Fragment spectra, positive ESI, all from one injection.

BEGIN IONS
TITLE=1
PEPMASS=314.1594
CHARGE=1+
55.0551 121 C4H7+
83.0498 10
83.0862 346 C6H11+
101.0238 29
101.0602 26
126.0916 999 C7H12NO+ (C8H12O5 lost)
168.1021 10
186.1125 18
194.1177 24
196.1333 76 C11H18NO2+ (C4H6O4 lost)
208.1335 28
213.1385 29
214.1423 36
224.1282 25
236.1282 180 C13H18NO3+ (C2H6O3 lost)
250.1438 77 C14H20NO3+ (CH2O2 + H2O lost)
254.1390 10
278.1387 131 C15H20NO4+ (2 H2O lost)
296.1493 110 C15H22NO5+ (H2O lost)
314.1592 131 C15H24NO6+ precursor
END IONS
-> Ion formula C15H24NO6+; adduct and structure open. Class: Carboxylic acids and derivatives. RT = 3.0 min

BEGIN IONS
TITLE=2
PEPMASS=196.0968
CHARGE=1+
55.0186 14
94.0657 11
96.0813 8
108.0812 736 C7H10N+ (C3H4O3 lost)
134.0838 13
136.0758 112 C8H10NO+ (C2H4O2 lost)
137.0836 18
140.0708 8
150.0915 47 C9H12NO+ (CH2O2 lost)
152.0710 9
164.0947 33
168.1020 55 C9H14NO2+ (CO lost)
196.0970 999 C10H14NO3+ precursor
END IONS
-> Ion formula C10H14NO3+; adduct and structure open. RT = 2.9 min

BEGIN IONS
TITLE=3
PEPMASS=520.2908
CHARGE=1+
70.0659 115 C4H8N+
72.0814 107 C4H10N+
74.0606 84 C3H8NO+
84.0814 106 C5H10N+
86.0971 173 C5H12N+
87.0447 80 C4H7O2+
89.0604 811
98.0606 87 C5H8NO+
101.0603 64 C5H9O2+
120.0813 64 C8H10N+
126.0553 999 C6H8NO2+
128.0708 64 C6H10NO2+
133.0862 443
133.1017 61 C10H13+
140.0707 70 C7H10NO2+
156.0656 170 C7H10NO3+
166.0862 80 C9H12NO2+
168.1023 100 C9H14NO2+
177.1128 86
180.1021 256 C10H14NO2+
206.0820 81 C11H12NO3+
228.0978 83
286.1434 70
298.1445 64 C18H20NO3+
321.1858 81
350.1741 87
364.1902 72
378.2066 64
402.2428 64 C27H32NO2+ (CH10O6 lost)
420.2545 178 C27H34NO3+ (CH8O5 lost)
430.2404 245 C28H32NO3+ (H10O5 lost)
448.2487 663 C28H34NO4+ (H8O4 lost)
466.2592 307 C28H36NO5+ (3 H2O lost)
484.2699 177 C28H38NO6+ (2 H2O lost)
502.2798 320
520.2915 559 C28H42NO8+ precursor
END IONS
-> Tentative composition C28H42NO8+. RT = 2.9 min

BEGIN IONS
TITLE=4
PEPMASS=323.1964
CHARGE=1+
55.0552 25
59.0502 14
67.0550 17
69.0342 12
69.0706 17
70.0658 12
79.9481 10
81.0705 10
83.0862 38
84.0816 30
86.0971 35
95.0861 33
96.0451 28
97.0654 11
108.0813 585 C7H10N+
109.0649 11
120.0812 25
121.1020 12
122.0969 21
124.0760 22
126.0919 55 C7H12NO+ (C10H15NO3 lost)
132.1030 11
138.0915 28
150.0914 44 C9H12NO+ (C8H15NO3 lost)
156.1025 89 C8H14NO2+ (C9H13NO2 lost)
166.0866 83 C9H12NO2+ (C8H15NO2 lost)
168.1022 999 C9H14NO2+ (C8H13NO2 lost)
180.0496 20
180.1022 261 C10H14NO2+ (C7H13NO2 lost)
182.1175 57 C10H16NO2+ (C7H11NO2 lost)
198.1136 22
209.1302 14
227.1145 13
245.1660 33
263.1754 35
305.1855 49
END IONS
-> Tentative composition C17H27N2O4+. RT = 3.2 min

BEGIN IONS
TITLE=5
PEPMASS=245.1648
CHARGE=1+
67.0591 7
70.0660 62 C4H8N+ (C11H13NO lost)
79.0549 33 C6H7+ (C9H14N2O lost)
84.0814 16
86.0971 156 C5H12N+ (C10H9NO lost)
96.0816 10
97.0893 10
106.0657 39 C7H8N+ (C8H13NO lost)
108.0813 23
120.0812 224 C8H10N+ (C7H11NO lost)
121.0890 725 C8H11N+•
122.0968 194 C8H12N+ (C7H9NO lost)
124.0761 22
126.0918 18
134.0966 20
145.1014 11
148.0999 9
158.0977 9
173.0603 18
175.1228 14
177.1145 10
185.1194 14
188.1312 38
200.1435 122 C14H18N+ (CH3NO lost)
201.1518 25
202.1292 10
202.1449 15
202.1617 15
217.1704 200 C14H21N2+ (CO lost)
227.0325 8
228.1387 36 C15H18NO+ (NH3 lost)
230.1425 12
245.1652 999 C15H21N2O+ precursor
END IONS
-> Tentative composition C15H21N2O+. RT = 3.1 min

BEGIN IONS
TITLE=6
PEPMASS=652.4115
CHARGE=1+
73.0655 22 C4H9O+
87.0447 132 C4H7O2+
89.0603 999 C4H9O2+
107.0708 15
117.0913 18 C6H13O2+
131.0704 39 C6H11O3+
133.0861 537 C6H13O3+
175.0966 25 C8H15O4+
177.1124 135 C8H17O4+
221.1385 18 C10H21O5+
END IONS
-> C28H58O15, [M+NH4]+: HO-PEG14-OH or an isomer (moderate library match). C(COCCOCCOCCOCCOCCO)OCCOCCOCCOCCOCCOCCOCCOCCO. RT = 2.8 min

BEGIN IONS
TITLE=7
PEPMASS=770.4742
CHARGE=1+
57.0343 20
59.0501 16
73.0292 13
73.0655 13
83.0498 17
87.0447 144 C4H7O2+
89.0603 999 C4H9O2+
99.0447 22
101.0602 91 C5H9O2+
107.0708 17
127.0754 18
131.0705 37
133.0862 667 C6H13O3+
145.0860 55 C7H13O3+
171.1016 11
175.0965 18
177.1124 175 C8H17O4+
189.1121 18
195.1232 15
215.1281 19
221.1386 22
239.1497 14
END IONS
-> Likely formula C33H68O18 ([M+NH4]+, ion C33H72NO18+). RT = 2.9 min.
Chance of each structure for C33H68O18 [M+NH4]+: OCCOCCOCCOCCOCCOCC(COCCOCCOCCOCCOCCO)OCCOCCOCCOCCOCCO: 0.13; other: 0.87

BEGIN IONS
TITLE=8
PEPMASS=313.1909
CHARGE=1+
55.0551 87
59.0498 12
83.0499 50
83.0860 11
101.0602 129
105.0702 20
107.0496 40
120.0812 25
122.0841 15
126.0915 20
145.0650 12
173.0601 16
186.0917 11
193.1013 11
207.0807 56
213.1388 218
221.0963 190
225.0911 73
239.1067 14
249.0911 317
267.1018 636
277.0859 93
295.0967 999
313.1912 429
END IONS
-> No confident match or formula. RT = 3.1 min

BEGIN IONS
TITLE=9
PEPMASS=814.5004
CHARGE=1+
57.0344 21
73.0293 15
73.0656 13
83.0498 18
87.0447 155 C4H7O2+
89.0603 999 C4H9O2+
99.0446 25
101.0602 91 C5H9O2+
107.0709 16
117.0915 13
127.0759 23
131.0706 41 C6H11O3+
133.0862 674 C6H13O3+
145.0861 53 C7H13O3+
171.1017 19
175.0967 19
177.1124 189 C8H17O4+
189.1129 20
195.1231 12
215.1280 16
221.1385 31
239.1489 18
283.1751 14
END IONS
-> Likely formula C35H72O19 ([M+NH4]+, ion C35H76NO19+). RT = 2.9 min.
Chance of each structure for C35H72O19 [M+NH4]+: OCCOCCOCCOCCOCCOCCOCCOCCOCCOCCOCCOCCOCCOCCOCCOCCOCC(O)CO (in silico): 0.08; OCCOCCOCCOCCOCC(COCCOCCOCCO)(COCCOCCOCCOCCO)COCCOCCOCCOCCO: 0.05; other: 0.87

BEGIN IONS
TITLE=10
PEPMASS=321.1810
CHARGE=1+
55.0551 64 C4H7+
70.0656 19
72.0813 11
83.0862 146 C6H11+
84.0815 26
86.0971 24
108.0812 200 C7H10N+
124.0761 32
126.0916 239 C7H12NO+ (C10H13NO3 lost)
128.1070 11
136.0758 74 C8H10NO+ (C9H15NO3 lost)
138.0914 11
150.0916 39
166.0863 23
168.1021 82 C9H14NO2+ (C8H11NO2 lost)
178.0864 107 C10H12NO2+ (C7H13NO2 lost)
180.1022 100 C10H14NO2+ (C7H11NO2 lost)
196.0971 999 C10H14NO3+ (C7H11NO lost)
208.0973 10
233.1652 89 C14H21N2O+ (C3H4O3 lost)
261.1601 127 C15H21N2O2+ (C2H4O2 lost)
275.1753 42
276.1589 52
285.1225 10
303.1704 186 C17H23N2O3+ (H2O lost)
304.1552 19
321.1814 386 C17H25N2O4+ precursor
END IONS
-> Tentative composition C17H25N2O4+. RT = 2.9 min

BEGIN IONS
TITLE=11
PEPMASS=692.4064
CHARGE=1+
55.0551 13
69.0343 113 C4H5O+
73.0291 42 C3H5O2+
73.0655 27
81.0343 18
83.0498 60 C5H7O+
85.0289 15
86.0971 11
87.0447 318 C4H7O2+
89.0603 999 C4H9O2+
95.0497 33
99.0446 249 C5H7O2+
107.0708 27
111.0445 134 C6H7O2+
113.0602 20
117.0913 24
125.0600 66 C7H9O2+
129.0550 35
131.0704 58 C6H11O3+
133.0862 511 C6H13O3+
137.0600 33
151.0968 15
155.0704 159 C8H11O3+
173.0811 51 C8H13O4+
175.0967 27
177.1124 122 C8H17O4+
195.1235 18
199.0966 39
217.1068 18
239.1494 19
243.1231 25
261.1341 20
287.1484 27
305.1611 16
331.1775 16
349.1867 14
END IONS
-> Likely formula C30H58O16 ([M+NH4]+, ion C30H62NO16+). RT = 2.8 min

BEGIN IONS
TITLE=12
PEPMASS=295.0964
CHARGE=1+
107.0496 23 C7H7O+ (C11H8O3 lost)
126.0916 5
145.0647 7
169.1057 7
173.0598 14
193.1013 7
197.0959 6
201.0551 8
207.0805 20
221.0962 140 C16H13O+ (C2H2O3 lost)
225.0911 54 C15H13O2+ (C3H2O2 lost)
231.0782 5
239.1061 10
249.0912 240 C17H13O2+ (CH2O2 lost)
267.1018 520 C17H15O3+ (CO lost)
277.0860 73 C18H13O3+ (H2O lost)
295.0968 999 C18H15O4+ precursor
END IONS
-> Ion formula C18H15O4+; adduct and structure open. RT = 3.1 min

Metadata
Sample origin: Homo sapiens
Acquired on: Q Exactive
Study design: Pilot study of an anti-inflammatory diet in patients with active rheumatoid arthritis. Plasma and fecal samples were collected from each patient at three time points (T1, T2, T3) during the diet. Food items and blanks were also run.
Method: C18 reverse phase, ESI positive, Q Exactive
Material: feces
Extract: methanol-water (1:1)
Treatment: anti-inflammatory diet
Clinical group: rheumatoid arthritis
Time: visit T1
Project: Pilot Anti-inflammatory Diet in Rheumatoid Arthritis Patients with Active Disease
Tags: rheumatoid arthritis, diet
